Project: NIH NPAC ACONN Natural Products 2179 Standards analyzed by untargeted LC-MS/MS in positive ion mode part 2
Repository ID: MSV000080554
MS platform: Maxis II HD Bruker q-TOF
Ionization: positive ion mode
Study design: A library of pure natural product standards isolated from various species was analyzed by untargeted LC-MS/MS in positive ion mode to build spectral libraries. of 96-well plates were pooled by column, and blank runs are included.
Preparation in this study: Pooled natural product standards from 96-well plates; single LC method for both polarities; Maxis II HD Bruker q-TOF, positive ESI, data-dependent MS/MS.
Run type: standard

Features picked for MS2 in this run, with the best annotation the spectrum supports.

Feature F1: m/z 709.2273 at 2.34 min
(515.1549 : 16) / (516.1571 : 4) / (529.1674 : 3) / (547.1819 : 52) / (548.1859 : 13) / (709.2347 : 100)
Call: Nuezhenide, CC=C1C(OC2OC(CO)C(O)C(O)C2O)OC=C(C(=O)OC)C1CC(=O)OCC1OC(OCCc2ccc(O)cc2)C(O)C(O)C1O or a close isomer (C31H42O17, [M+Na]+). Likely class: Saccharolipids.

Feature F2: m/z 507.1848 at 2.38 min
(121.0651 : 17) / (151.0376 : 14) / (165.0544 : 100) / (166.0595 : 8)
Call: Ion formula C25H31O11+; adduct and structure open.

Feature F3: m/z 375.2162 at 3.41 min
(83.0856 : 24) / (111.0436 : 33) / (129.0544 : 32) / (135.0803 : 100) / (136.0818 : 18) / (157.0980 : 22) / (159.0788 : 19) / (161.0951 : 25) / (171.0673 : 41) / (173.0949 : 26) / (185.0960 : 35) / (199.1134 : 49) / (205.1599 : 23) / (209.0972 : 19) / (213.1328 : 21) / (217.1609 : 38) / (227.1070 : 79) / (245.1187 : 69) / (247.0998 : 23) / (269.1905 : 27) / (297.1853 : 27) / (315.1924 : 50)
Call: Ion formula C22H31O5+; adduct and structure open.

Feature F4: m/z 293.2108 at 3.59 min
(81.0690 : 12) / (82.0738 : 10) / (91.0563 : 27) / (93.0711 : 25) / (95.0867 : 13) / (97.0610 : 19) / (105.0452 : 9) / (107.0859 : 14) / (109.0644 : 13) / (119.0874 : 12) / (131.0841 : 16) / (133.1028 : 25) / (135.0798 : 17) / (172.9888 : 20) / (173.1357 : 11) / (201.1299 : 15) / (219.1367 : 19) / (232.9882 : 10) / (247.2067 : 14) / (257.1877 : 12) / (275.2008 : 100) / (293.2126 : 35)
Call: Ion formula C18H29O3+; adduct and structure open.

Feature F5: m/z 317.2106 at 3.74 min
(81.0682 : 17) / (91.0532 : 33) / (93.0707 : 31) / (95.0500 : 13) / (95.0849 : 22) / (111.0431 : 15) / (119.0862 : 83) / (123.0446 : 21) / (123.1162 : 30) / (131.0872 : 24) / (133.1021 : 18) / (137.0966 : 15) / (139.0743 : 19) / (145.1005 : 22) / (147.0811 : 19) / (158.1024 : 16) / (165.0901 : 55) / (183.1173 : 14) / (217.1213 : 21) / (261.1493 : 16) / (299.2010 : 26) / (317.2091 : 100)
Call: Ion formula C20H29O3+; adduct and structure open.

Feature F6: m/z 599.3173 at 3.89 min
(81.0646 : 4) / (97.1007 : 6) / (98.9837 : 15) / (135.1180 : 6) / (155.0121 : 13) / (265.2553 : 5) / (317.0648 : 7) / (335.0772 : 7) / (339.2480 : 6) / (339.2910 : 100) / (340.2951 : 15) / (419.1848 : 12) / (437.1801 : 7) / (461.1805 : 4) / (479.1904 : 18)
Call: Likely formula C27H51O12P ([M+H]+, ion C27H52O12P+). Likely class: Glycerophospholipids.

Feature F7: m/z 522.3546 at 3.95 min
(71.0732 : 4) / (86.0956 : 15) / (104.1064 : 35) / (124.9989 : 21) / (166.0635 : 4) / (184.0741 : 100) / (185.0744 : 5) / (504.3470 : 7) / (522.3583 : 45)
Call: Ion formula C26H53NO7P+; adduct and structure open.

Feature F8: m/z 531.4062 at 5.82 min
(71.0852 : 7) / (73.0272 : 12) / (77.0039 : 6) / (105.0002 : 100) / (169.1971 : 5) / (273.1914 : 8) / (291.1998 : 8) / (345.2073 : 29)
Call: Likely formula C30H58O5S ([M+H]+, ion C30H59O5S+). Likely class: Carboxylic acids and derivatives.
Possible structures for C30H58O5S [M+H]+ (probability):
  Didodecyl 3,3'-sulphinylbispropionate, CCCCCCCCCCCCOC(=O)CC[S+]([O-])CCC(=O)OCCCCCCCCCCCC 0.44
  CCCCCCCCCCCCOC(=O)CCSCCC(=O)OCCCCCCC(O)CCCCC 0.04
  CCCCCCCCCCCCOC(=O)CCSCC(O)C(=O)OCCCCCCCCCCCC 0.03
  CCCCCCCCCCCCOC(=O)CCSCCC(=O)OCCCCCCCCCCCCO (in silico) 0.03
  none of these 0.46

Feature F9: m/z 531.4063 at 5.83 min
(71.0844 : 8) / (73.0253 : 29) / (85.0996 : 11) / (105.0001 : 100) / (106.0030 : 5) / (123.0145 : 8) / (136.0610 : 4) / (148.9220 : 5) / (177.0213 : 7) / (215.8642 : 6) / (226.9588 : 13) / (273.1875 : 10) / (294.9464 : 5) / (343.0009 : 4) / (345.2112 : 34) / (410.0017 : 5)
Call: Likely formula C30H58O5S ([M+H]+, ion C30H59O5S+). Likely class: Carboxylic acids and derivatives.
Possible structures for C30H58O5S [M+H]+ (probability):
  Didodecyl 3,3'-sulphinylbispropionate, CCCCCCCCCCCCOC(=O)CC[S+]([O-])CCC(=O)OCCCCCCCCCCCC 0.30
  CCCCCCCCCCCCOC(=O)CCSCCC(=O)OCCCCCCC(O)CCCCC 0.04
  CCCCCCCCCCCCOC(=O)CCSCC(O)C(=O)OCCCCCCCCCCCC 0.03
  CCCCCCCCCCCCOC(=O)CCSCCC(=O)OCCCCCCCCCCCCO (in silico) 0.03
  none of these 0.60

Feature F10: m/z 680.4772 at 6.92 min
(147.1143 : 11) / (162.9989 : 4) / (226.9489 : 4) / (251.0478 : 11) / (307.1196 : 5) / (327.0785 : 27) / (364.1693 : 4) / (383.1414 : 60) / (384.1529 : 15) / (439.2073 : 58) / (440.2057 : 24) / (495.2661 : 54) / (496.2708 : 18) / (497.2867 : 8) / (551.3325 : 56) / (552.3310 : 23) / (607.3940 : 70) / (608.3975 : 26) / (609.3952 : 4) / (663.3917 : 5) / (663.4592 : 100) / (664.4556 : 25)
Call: Ion formula C42H67NO4P+; adduct and structure open.
